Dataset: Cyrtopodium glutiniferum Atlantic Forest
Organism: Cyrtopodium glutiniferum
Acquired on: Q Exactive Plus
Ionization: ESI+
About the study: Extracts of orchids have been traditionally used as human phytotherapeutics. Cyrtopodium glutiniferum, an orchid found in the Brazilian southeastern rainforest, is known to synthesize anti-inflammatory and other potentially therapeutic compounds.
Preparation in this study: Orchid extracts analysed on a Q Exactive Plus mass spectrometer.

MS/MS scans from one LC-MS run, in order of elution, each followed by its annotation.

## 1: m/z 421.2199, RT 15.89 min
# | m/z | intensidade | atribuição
1 | 421.2197 | 100 | precursor
2 | 203.0530 | 13 | C6H12NaO6+
3 | 351.2156 | 9 | C18H32NaO5+
4 | 404.2417 | 8 | 
5 | 201.0375 | 7 | C6H10NaO6+
6 | 333.2034 | 4 | 
7 | 243.1717 | 2 | 
8 | 317.2088 | 2 | 
9 | 332.2194 | 2 | 
10 | 294.1693 | 2 | 
11 | 386.2299 | 1 | 
12 | 137.0596 | 1 | C8H9O2+
13 | 237.0019 | 1 | C8H6NaO7+
14 | 121.1016 | 1 | C9H13+
15 | 50.0050 | 1 | 
-> Likely formula C21H34O7 ([M+Na]+, ion C21H34NaO7+). (p = 0.96)

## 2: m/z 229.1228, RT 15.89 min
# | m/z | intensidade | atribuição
1 | 105.0705 | 100 | C8H9+
2 | 151.0757 | 35 | C9H11O2+
3 | 229.1222 | 32 | precursor
4 | 106.0738 | 11 | 
5 | 137.0602 | 9 | C8H9O2+
6 | 88.0764 | 8 | 
7 | 98.0607 | 6 | 
8 | 91.0548 | 5 | C7H7+
9 | 152.0796 | 4 | 
10 | 79.0551 | 3 | 
11 | 103.0548 | 3 | 
12 | 212.0928 | 3 | 
13 | 123.0812 | 2 | 
14 | 86.0607 | 2 | 
15 | 194.0820 | 2 | 
-> Likely formula C15H16O2 ([M+H]+, ion C15H17O2+). (p = 0.99).
Possible structures for C15H16O2 [M+H]+ (probability): COc1cc(O)cc(CCc2ccccc2)c1, p=29% | other, p=71%

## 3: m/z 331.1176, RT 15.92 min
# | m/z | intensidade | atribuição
1 | 331.1180 | 100 | precursor
2 | 285.0764 | 29 | C16H13O5+
3 | 273.0767 | 13 | C15H13O5+
4 | 317.1028 | 11 | C17H17O6+
5 | 257.0813 | 10 | C15H13O4+
6 | 225.0554 | 10 | C14H9O3+
7 | 211.0756 | 10 | C14H11O2+
8 | 271.0973 | 8 | C16H15O4+
9 | 256.0735 | 8 | C15H12O4+•
10 | 239.0714 | 8 | C15H11O3+
11 | 288.1001 | 7 | C16H16O5+•
12 | 183.0811 | 6 | C13H11O+
13 | 197.0598 | 6 | C13H9O2+
14 | 303.1237 | 6 | C17H19O5+
15 | 241.0505 | 5 | C14H9O4+
16 | 284.0678 | 5 | 
17 | 98.9849 | 5 | 
18 | 299.0919 | 5 | C17H15O5+
19 | 289.1068 | 5 | 
20 | 228.0784 | 4 | C14H12O3+•
21 | 213.0550 | 4 | C13H9O3+
22 | 316.0936 | 4 | 
23 | 272.1007 | 4 | 
24 | 240.0783 | 4 | C15H12O3+•
25 | 227.0704 | 4 | C14H11O3+
26 | 229.0853 | 4 | 
27 | 302.0787 | 3 | 
28 | 165.0703 | 3 | C13H9+
-> Ion formula C18H19O6+; adduct and structure open. (p = 0.98)

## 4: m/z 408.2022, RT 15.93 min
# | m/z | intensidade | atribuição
1 | 229.1228 | 100 | C15H17O2+
2 | 166.0866 | 64 | C9H12NO2+
3 | 105.0705 | 53 | C8H9+
4 | 151.0757 | 23 | C9H11O2+
5 | 230.1263 | 16 | 
6 | 167.0895 | 8 | 
7 | 137.0600 | 5 | C8H9O2+
8 | 97.0653 | 5 | C6H9O+
9 | 106.0736 | 4 | 
10 | 93.0704 | 3 | 
11 | 113.0602 | 2 | 
12 | 120.0811 | 2 | 
13 | 99.0445 | 2 | 
14 | 85.0287 | 2 | 
15 | 95.0862 | 2 | 
-> Ion formula C21H30NO7+; adduct and structure open. Likely class: Stilbenes. (p = 0.99)

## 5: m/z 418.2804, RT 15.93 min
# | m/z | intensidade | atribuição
1 | 106.0505 | 100 | C3H8NO3+
2 | 60.0453 | 46 | C2H6NO+
3 | 382.2598 | 30 | C21H36NO5+
4 | 88.0401 | 17 | C3H6NO2+
5 | 277.2167 | 13 | C18H29O2+
6 | 95.0863 | 10 | C7H11+
7 | 383.2632 | 9 | 
8 | 400.2717 | 9 | C21H38NO6+
9 | 364.2487 | 9 | C21H34NO4+
10 | 270.1708 | 7 | C14H24NO4+
11 | 81.0706 | 7 | C6H9+
12 | 93.0706 | 6 | C7H9+
13 | 418.2824 | 5 | precursor
14 | 95.0497 | 5 | C6H7O+
15 | 67.0552 | 5 | C5H7+
16 | 71.0864 | 5 | C5H11+
17 | 105.0703 | 4 | C8H9+
18 | 107.0863 | 4 | C8H11+
19 | 151.1121 | 4 | C10H15O+
20 | 119.0861 | 4 | 
21 | 79.0551 | 4 | 
22 | 121.1016 | 4 | 
23 | 85.1019 | 4 | 
24 | 181.0504 | 4 | 
25 | 133.1016 | 3 | 
26 | 109.1017 | 3 | 
27 | 290.1616 | 3 | 
28 | 295.2287 | 3 | 
-> Likely formula C21H39NO7 ([M+H]+, ion C21H40NO7+). (p = 0.98)

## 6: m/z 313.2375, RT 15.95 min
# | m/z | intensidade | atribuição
1 | 277.2170 | 100 | C18H29O2+
2 | 295.2276 | 79 | C18H31O3+
3 | 95.0862 | 73 | C7H11+
4 | 93.0706 | 50 | C7H9+
5 | 121.1017 | 43 | C9H13+
6 | 81.0706 | 40 | C6H9+
7 | 313.2385 | 35 | precursor
8 | 67.0551 | 31 | C5H7+
9 | 69.0707 | 30 | C5H9+
10 | 296.2307 | 27 | 
11 | 278.2207 | 25 | 
12 | 139.1122 | 22 | C9H15O+
13 | 107.0861 | 20 | C8H11+
14 | 79.0550 | 19 | C6H7+
15 | 203.1284 | 15 | 
16 | 259.2064 | 14 | C18H27O+
17 | 97.1020 | 13 | C7H13+
18 | 135.1173 | 13 | C10H15+
19 | 109.1017 | 13 | C8H13+
20 | 97.0655 | 11 | C6H9O+
21 | 91.0549 | 9 | C7H7+
22 | 133.1017 | 9 | C10H13+
23 | 119.0862 | 9 | C9H11+
24 | 55.0552 | 9 | C4H7+
25 | 71.0499 | 8 | 
26 | 147.1174 | 8 | C11H15+
27 | 105.0706 | 8 | C8H9+
28 | 125.0966 | 8 | C8H13O+
-> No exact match. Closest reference: FA 18:2;O3 ([M+H-H2O]+ 311.2217), shifted by +2.0157 (+H2). 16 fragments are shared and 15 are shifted. That gives C18H33O4+. Suggests two more hydrogens (a reduced form). The formula is firmer than the structure.

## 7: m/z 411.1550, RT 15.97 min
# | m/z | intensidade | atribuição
1 | 159.0921 | 100 | C10H11N2+
2 | 130.0655 | 91 | C9H8N+
3 | 365.1506 | 62 | C21H21N2O4+
4 | 188.0719 | 29 | C11H10NO2+
5 | 117.0705 | 27 | C9H9+
6 | 91.0553 | 27 | C7H7+
7 | 171.0446 | 25 | C11H7O2+
8 | 132.0814 | 22 | C9H10N+
9 | 375.1348 | 22 | C22H19N2O4+
10 | 393.1476 | 21 | 
11 | 366.1533 | 21 | 
12 | 72.0817 | 21 | C4H10N+
13 | 146.0602 | 18 | C9H8NO+
14 | 351.2139 | 15 | 
15 | 185.0713 | 14 | C11H9N2O+
16 | 329.1286 | 13 | 
17 | 131.0692 | 12 | 
18 | 371.2119 | 7 | 
19 | 170.0606 | 6 | C11H8NO+
20 | 118.0656 | 6 | C8H8N+
21 | 411.1547 | 6 | precursor
22 | 394.2573 | 6 | 
23 | 81.0705 | 6 | C6H9+
24 | 347.1384 | 5 | 
25 | 394.1488 | 5 | 
26 | 160.0953 | 5 | 
27 | 189.0752 | 5 | 
28 | 145.0661 | 5 | C10H9O+
-> Likely formula C22H22N2O6 ([M+H]+, ion C22H23N2O6+). Likely class: Carboxylic acids and derivatives. (p = 0.97).
Possible structures for C22H22N2O6 [M+H]+ (probability): O=C(O)C(Cc1c[nH]c2ccccc12)NC(=O)C(Cc1ccccc1)C(O)C(=O)O (in silico), p=10% | other, p=90%

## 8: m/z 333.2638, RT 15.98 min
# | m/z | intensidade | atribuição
1 | 279.2325 | 100 | C18H31O2+
2 | 81.0706 | 67 | C6H9+
3 | 95.0862 | 65 | C7H11+
4 | 297.2430 | 45 | C18H33O3+
5 | 67.0551 | 40 | C5H7+
6 | 109.1017 | 36 | C8H13+
7 | 69.0707 | 24 | C5H9+
8 | 261.2218 | 20 | C18H29O+
9 | 93.0706 | 19 | C7H9+
10 | 280.2363 | 19 | 
11 | 123.1174 | 18 | C9H15+
12 | 121.1016 | 16 | C9H13+
13 | 107.0863 | 16 | C8H11+
14 | 83.0862 | 14 | C6H11+
15 | 135.1174 | 13 | C10H15+
16 | 79.0548 | 12 | C6H7+
17 | 119.0857 | 11 | C9H11+
18 | 298.2466 | 10 | 
19 | 133.1016 | 10 | C10H13+
20 | 91.0548 | 10 | C7H7+
21 | 137.1329 | 9 | C10H17+
22 | 97.1016 | 9 | C7H13+
23 | 243.2108 | 8 | C18H27+
24 | 97.0654 | 8 | C6H9O+
25 | 55.0551 | 7 | C4H7+
26 | 161.1325 | 5 | C12H17+
27 | 147.1169 | 4 | C11H15+
28 | 173.1327 | 4 | C13H17+
-> Likely formula C18H36O5 ([M+H]+, ion C18H37O5+). (p = 0.97)

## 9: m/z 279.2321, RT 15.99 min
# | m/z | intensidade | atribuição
1 | 279.2325 | 100 | precursor
2 | 81.0706 | 69 | C6H9+
3 | 95.0862 | 66 | C7H11+
4 | 67.0551 | 51 | C5H7+
5 | 109.1018 | 35 | C8H13+
6 | 93.0706 | 21 | C7H9+
7 | 69.0707 | 21 | C5H9+
8 | 261.2219 | 20 | C18H29O+
9 | 123.1175 | 18 | C9H15+
10 | 121.1017 | 17 | C9H13+
11 | 149.0237 | 16 | 
12 | 107.0862 | 16 | C8H11+
13 | 79.0550 | 16 | C6H7+
14 | 135.1173 | 15 | C10H15+
15 | 83.0863 | 10 | C6H11+
16 | 243.2114 | 8 | C18H27+
17 | 133.1017 | 8 | C10H13+
18 | 147.1169 | 7 | C11H15+
19 | 91.0549 | 7 | C7H7+
20 | 97.0655 | 7 | C6H9O+
21 | 119.0861 | 6 | C9H11+
22 | 97.1019 | 6 | C7H13+
23 | 105.0706 | 6 | C8H9+
24 | 96.0896 | 6 | 
25 | 137.1330 | 6 | C10H17+
26 | 161.1329 | 6 | C12H17+
27 | 131.0860 | 6 | C10H11+
28 | 71.0500 | 6 | C4H7O+
-> Ion formula C18H31O2+; adduct and structure open. May be an in-source fragment. (p = 1.00)

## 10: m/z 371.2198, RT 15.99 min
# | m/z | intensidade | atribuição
1 | 371.2204 | 100 | precursor
2 | 133.1014 | 16 | C10H13+
3 | 125.0965 | 8 | C8H13O+
4 | 107.0499 | 6 | C7H7O+
5 | 107.0860 | 6 | C8H11+
6 | 81.0706 | 5 | C6H9+
7 | 121.1016 | 5 | C9H13+
8 | 293.2119 | 5 | 
9 | 95.0865 | 4 | C7H11+
10 | 275.2009 | 3 | 
11 | 109.1017 | 3 | C8H13+
12 | 69.0707 | 3 | C5H9+
13 | 67.0549 | 2 | C5H7+
14 | 83.0864 | 2 | C6H11+
15 | 95.0501 | 2 | C6H7O+
16 | 291.1962 | 2 | 
17 | 106.0507 | 2 | 
18 | 79.0551 | 2 | C6H7+
19 | 105.0705 | 2 | C8H9+
20 | 93.0706 | 2 | C7H9+
21 | 74.0608 | 2 | 
22 | 89.0602 | 2 | 
23 | 309.2073 | 2 | 
24 | 147.0661 | 2 | C6H11O4+
25 | 119.0859 | 2 | C9H11+
26 | 97.0656 | 2 | C6H9O+
27 | 137.0961 | 2 | C9H13O+
28 | 296.2305 | 2 | 
-> Likely formula C18H36O5 ([M+K]+, ion C18H36KO5+). Likely class: Fatty Acyls. This ion alone may not settle the call. (p = 0.90)

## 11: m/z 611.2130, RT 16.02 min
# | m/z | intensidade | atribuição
1 | 611.2135 | 100 | precursor
2 | 181.0499 | 77 | C9H9O4+
3 | 167.0706 | 74 | C9H11O3+
4 | 151.0394 | 61 | C8H7O3+
5 | 191.0707 | 33 | C11H11O3+
6 | 173.0602 | 27 | C11H9O2+
7 | 415.1402 | 23 | C22H23O8+
8 | 145.0652 | 18 | C10H9O+
9 | 233.0818 | 17 | C13H13O4+
10 | 385.1293 | 13 | C21H21O7+
11 | 219.0655 | 13 | C12H11O4+
12 | 416.1455 | 13 | 
13 | 107.0499 | 12 | C7H7O+
14 | 103.0548 | 12 | C8H7+
15 | 131.0497 | 11 | C9H7O+
16 | 201.0551 | 10 | C12H9O3+
17 | 203.0708 | 10 | C12H11O3+
18 | 163.0755 | 9 | C10H11O2+
19 | 168.0739 | 9 | 
20 | 182.0534 | 9 | 
21 | 205.0862 | 9 | C12H13O3+
22 | 117.0703 | 8 | C9H9+
23 | 234.0881 | 8 | 
24 | 165.0546 | 8 | C9H9O3+
25 | 148.0523 | 7 | 
26 | 195.0657 | 7 | C10H11O4+
27 | 397.1293 | 7 | C22H21O7+
28 | 220.0726 | 7 | 
-> Ion formula C32H35O12+; adduct and structure open. Likely class: Furanoid lignans. (p = 0.95)

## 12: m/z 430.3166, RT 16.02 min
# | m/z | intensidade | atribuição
1 | 72.0816 | 100 | C4H10N+
2 | 118.0868 | 47 | C5H12NO2+
3 | 394.2977 | 34 | C23H40NO4+
4 | 81.0707 | 21 | C6H9+
5 | 348.2898 | 14 | 
6 | 395.3024 | 11 | 
7 | 120.0659 | 11 | C4H10NO3+
8 | 376.2854 | 11 | C23H38NO3+
9 | 95.0862 | 8 | C7H11+
10 | 67.0550 | 8 | C5H7+
11 | 69.0706 | 7 | C5H9+
12 | 74.0607 | 7 | C3H8NO+
13 | 412.3130 | 7 | 
14 | 79.0549 | 6 | C6H7+
15 | 93.0705 | 6 | C7H9+
16 | 55.0550 | 6 | C4H7+
17 | 99.0812 | 6 | C6H11O+
18 | 107.0860 | 6 | C8H11+
19 | 277.2166 | 5 | 
20 | 105.0701 | 5 | C8H9+
21 | 147.1170 | 5 | C11H15+
22 | 121.1015 | 5 | C9H13+
23 | 119.0861 | 5 | C9H11+
24 | 430.3167 | 5 | precursor
25 | 133.1014 | 5 | C10H13+
26 | 102.0555 | 4 | C4H8NO2+
27 | 135.1170 | 4 | C10H15+
28 | 125.0966 | 4 | 
-> Likely formula C23H43NO6 ([M+H]+, ion C23H44NO6+). Likely class: Carboxylic acids and derivatives. (p = 0.98)

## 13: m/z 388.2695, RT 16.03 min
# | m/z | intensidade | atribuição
1 | 74.0608 | 100 | C3H8NO+
2 | 120.0660 | 95 | C4H10NO3+
3 | 102.0557 | 48 | C4H8NO2+
4 | 167.0704 | 46 | C9H11O3+
5 | 89.0606 | 37 | C4H9O2+
6 | 352.2488 | 37 | C20H34NO4+
7 | 107.0498 | 32 | C7H7O+
8 | 371.2274 | 31 | 
9 | 370.2584 | 24 | 
10 | 187.0753 | 21 | C12H11O2+
11 | 371.1476 | 20 | 
12 | 93.0705 | 18 | C7H9+
13 | 84.0813 | 18 | C5H10N+
14 | 81.0706 | 18 | C6H9+
15 | 388.2720 | 13 | precursor
16 | 56.0502 | 11 | C3H6N+
17 | 121.1018 | 10 | C9H13+
18 | 133.0863 | 10 | C6H13O3+
19 | 135.1171 | 10 | C10H15+
20 | 91.0547 | 9 | C7H7+
21 | 353.2518 | 8 | 
22 | 95.0862 | 8 | C7H11+
23 | 67.0549 | 8 | C5H7+
24 | 137.0601 | 7 | C8H9O2+
25 | 139.1118 | 7 | C9H15O+
26 | 107.0864 | 7 | C8H11+
27 | 79.0549 | 7 | C6H7+
28 | 370.3000 | 6 | 
-> Likely formula C20H37NO6 ([M+H]+, ion C20H38NO6+). (p = 0.95)

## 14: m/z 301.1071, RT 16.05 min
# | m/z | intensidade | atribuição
1 | 287.0920 | 100 | C16H15O5+
2 | 255.0657 | 34 | C15H11O4+
3 | 301.1079 | 20 | precursor
4 | 259.0970 | 18 | C15H15O4+
5 | 227.0709 | 15 | C14H11O3+
6 | 241.0864 | 14 | C15H13O3+
7 | 228.0788 | 14 | C14H12O3+•
8 | 244.0727 | 11 | 
9 | 269.0813 | 10 | C16H13O4+
10 | 132.0527 | 9 | 
11 | 199.0759 | 8 | C13H11O2+
12 | 181.0650 | 6 | C13H9O+
13 | 177.0549 | 6 | C10H9O3+
14 | 198.0672 | 6 | 
15 | 226.0634 | 5 | 
16 | 131.0499 | 5 | C9H7O+
17 | 133.0556 | 5 | 
18 | 213.0917 | 5 | C14H13O2+
19 | 209.0599 | 5 | C14H9O2+
20 | 286.0846 | 4 | 
21 | 258.0894 | 4 | 
22 | 81.0704 | 4 | 
23 | 243.0658 | 4 | 
24 | 254.0576 | 3 | 
25 | 272.0686 | 3 | 
26 | 153.0700 | 3 | 
27 | 237.0556 | 3 | 
28 | 215.0715 | 3 | 
-> Ion formula C17H17O5+; adduct and structure open. (p = 1.00)

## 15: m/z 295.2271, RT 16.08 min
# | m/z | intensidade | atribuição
1 | 277.2169 | 100 | C18H29O2+
2 | 295.2268 | 67 | precursor
3 | 69.0707 | 66 | C5H9+
4 | 81.0706 | 59 | C6H9+
5 | 95.0862 | 54 | C7H11+
6 | 67.0551 | 52 | C5H7+
7 | 93.0705 | 42 | C7H9+
8 | 121.1017 | 31 | C9H13+
9 | 79.0549 | 30 | C6H7+
10 | 107.0861 | 29 | C8H11+
11 | 278.2198 | 28 | 
12 | 99.0811 | 27 | C6H11O+
13 | 83.0864 | 27 | C6H11+
14 | 109.1018 | 22 | C8H13+
15 | 135.1173 | 21 | C10H15+
16 | 111.0809 | 20 | C7H11O+
17 | 105.0706 | 19 | C8H9+
18 | 91.0548 | 19 | C7H7+
19 | 97.0655 | 19 | C6H9O+
20 | 147.1172 | 18 | C11H15+
21 | 71.0863 | 18 | C5H11+
22 | 55.0551 | 17 | C4H7+
23 | 119.0860 | 16 | C9H11+
24 | 125.0966 | 16 | C8H13O+
25 | 97.1019 | 16 | C7H13+
26 | 151.1120 | 15 | C10H15O+
27 | 259.2057 | 15 | 
28 | 161.1326 | 12 | C12H17+
-> Ion formula C18H31O3+; adduct and structure open. (p = 1.00)

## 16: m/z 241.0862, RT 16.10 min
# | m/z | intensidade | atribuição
1 | 213.0914 | 100 | C14H13O2+
2 | 241.0863 | 64 | precursor
3 | 227.0706 | 34 | C14H11O3+
4 | 214.0947 | 23 | 
5 | 198.0679 | 17 | C13H10O2+•
6 | 181.0650 | 13 | C13H9O+
7 | 182.0727 | 13 | C13H10O+•
8 | 183.0805 | 11 | C13H11O+
9 | 170.0729 | 10 | C12H10O+•
10 | 199.0739 | 5 | 
11 | 153.0701 | 5 | C12H9+
12 | 185.0967 | 5 | C13H13O+
13 | 226.0624 | 5 | 
14 | 165.0701 | 4 | C13H9+
15 | 81.0341 | 3 | 
16 | 195.0804 | 3 | 
17 | 171.0789 | 2 | 
18 | 155.0856 | 2 | 
-> Ion formula C15H13O3+; adduct and structure open. (p = 1.00)

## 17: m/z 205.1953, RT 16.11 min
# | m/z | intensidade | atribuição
1 | 105.0704 | 100 | C8H9+
2 | 122.0969 | 55 | 
3 | 116.0533 | 38 | 
4 | 57.0708 | 31 | C4H9+
5 | 121.1016 | 23 | C9H13+
6 | 88.0222 | 16 | 
7 | 205.1955 | 15 | precursor
8 | 81.0342 | 13 | 
9 | 135.1171 | 12 | C10H15+
10 | 149.0236 | 11 | 
11 | 93.0705 | 11 | C7H9+
12 | 79.0550 | 10 | C6H7+
13 | 81.0707 | 9 | C6H9+
14 | 188.0708 | 8 | 
15 | 95.0862 | 8 | C7H11+
16 | 67.0551 | 8 | C5H7+
17 | 85.0290 | 7 | 
18 | 107.0861 | 6 | C8H11+
19 | 123.1174 | 6 | C9H15+
20 | 109.1016 | 5 | C8H13+
21 | 149.1327 | 5 | C11H17+
22 | 69.0343 | 5 | 
23 | 97.0290 | 5 | 
24 | 160.0761 | 4 | 
25 | 85.0655 | 4 | 
26 | 109.0290 | 4 | 
27 | 102.0921 | 3 | 
28 | 108.0450 | 3 | 
-> Ion formula C15H25+; adduct and structure open. (p = 0.99)

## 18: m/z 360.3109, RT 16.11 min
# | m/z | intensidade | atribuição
1 | 342.3008 | 100 | C20H40NO3+
2 | 60.0453 | 75 | C2H6NO+
3 | 360.3117 | 37 | precursor
4 | 106.0504 | 29 | C3H8NO3+
5 | 342.2634 | 28 | 
6 | 324.2901 | 26 | C20H38NO2+
7 | 343.3042 | 25 | 
8 | 81.0706 | 19 | C6H9+
9 | 95.0861 | 18 | C7H11+
10 | 93.0706 | 15 | C7H9+
11 | 306.2806 | 15 | C20H36NO+
12 | 69.0707 | 13 | C5H9+
13 | 294.2805 | 12 | C19H36NO+
14 | 67.0550 | 12 | C5H7+
15 | 70.0659 | 11 | C4H8N+
16 | 121.1016 | 10 | C9H13+
17 | 79.0549 | 10 | C6H7+
18 | 343.2668 | 8 | 
19 | 307.1898 | 7 | 
20 | 107.0860 | 7 | C8H11+
21 | 280.2633 | 7 | 
22 | 109.1016 | 6 | C8H13+
23 | 135.1170 | 6 | C10H15+
24 | 320.1259 | 6 | 
25 | 264.2323 | 6 | 
26 | 83.0861 | 6 | C6H11+
27 | 324.2539 | 6 | 
28 | 97.0654 | 5 | C6H9O+
-> Likely formula C20H41NO4 ([M+H]+, ion C20H42NO4+). (p = 0.93)

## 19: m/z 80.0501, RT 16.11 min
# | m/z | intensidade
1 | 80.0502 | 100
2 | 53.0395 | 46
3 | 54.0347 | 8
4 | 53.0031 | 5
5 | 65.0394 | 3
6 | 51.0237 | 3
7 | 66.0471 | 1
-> No annotation.

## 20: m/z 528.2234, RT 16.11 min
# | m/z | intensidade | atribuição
1 | 107.0497 | 100 | C7H7O+
2 | 243.1020 | 71 | C15H15O3+
3 | 349.1440 | 34 | C22H21O4+
4 | 255.1022 | 24 | C16H15O3+
5 | 244.1051 | 10 | 
6 | 350.1457 | 9 | 
7 | 108.0531 | 9 | 
8 | 256.1047 | 2 | 
9 | 197.0974 | 2 | 
10 | 85.0292 | 2 | 
11 | 225.0918 | 2 | 
-> Likely formula C28H30O9 ([M+NH4]+, ion C28H34NO9+). (p = 0.99)

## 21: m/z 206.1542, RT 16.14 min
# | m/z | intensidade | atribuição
1 | 105.0704 | 100 | C8H9+
2 | 122.0969 | 50 | C8H12N+
3 | 206.1544 | 28 | precursor
4 | 57.0708 | 28 | C4H9+
5 | 106.0738 | 12 | 
6 | 123.1004 | 6 | 
7 | 85.0655 | 3 | 
8 | 102.0921 | 2 | 
9 | 103.0548 | 2 | 
-> Likely formula C13H19NO ([M+H]+, ion C13H20NO+). (p = 0.97).
Possible structures for C13H19NO [M+H]+ (probability): N-(2-phenylethyl)pentanamide, CCCCC(=O)NCCc1ccccc1, p=19% | 3-methyl-n-(2-phenylethyl)butanamide, CC(C)CC(=O)NCCc1ccccc1, p=19% | 2-Methylbutyric acid 2-phenylethylamide, CCC(C)C(=O)NCCc1ccccc1, p=3% | other, p=59%

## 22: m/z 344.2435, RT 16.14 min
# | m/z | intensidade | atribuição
1 | 291.1962 | 100 | C18H27O3+
2 | 327.2015 | 96 | 
3 | 189.1128 | 87 | C9H17O4+
4 | 89.0604 | 83 | 
5 | 81.0705 | 69 | C6H9+
6 | 95.0862 | 65 | C7H11+
7 | 97.1020 | 57 | C7H13+
8 | 93.0706 | 52 | C7H9+
9 | 67.0552 | 51 | C5H7+
10 | 79.0549 | 49 | C6H7+
11 | 125.0963 | 45 | C8H13O+
12 | 105.0703 | 43 | C8H9+
13 | 83.0862 | 42 | C6H11+
14 | 251.1649 | 41 | C15H23O3+
15 | 109.1015 | 41 | C8H13+
16 | 107.0861 | 40 | C8H11+
17 | 133.0863 | 39 | 
18 | 233.1541 | 37 | C15H21O2+
19 | 55.0550 | 36 | C4H7+
20 | 131.0857 | 35 | C10H11+
21 | 123.0807 | 33 | C8H11O+
22 | 121.1015 | 31 | C9H13+
23 | 309.2066 | 29 | C18H29O4+
24 | 292.2001 | 29 | 
25 | 133.1011 | 27 | C10H13+
26 | 83.0497 | 16 | C5H7O+
27 | 57.0342 | 16 | C3H5O+
28 | 106.0505 | 15 | 
-> Likely formula C18H30O5 ([M+NH4]+, ion C18H34NO5+). (p = 0.96)
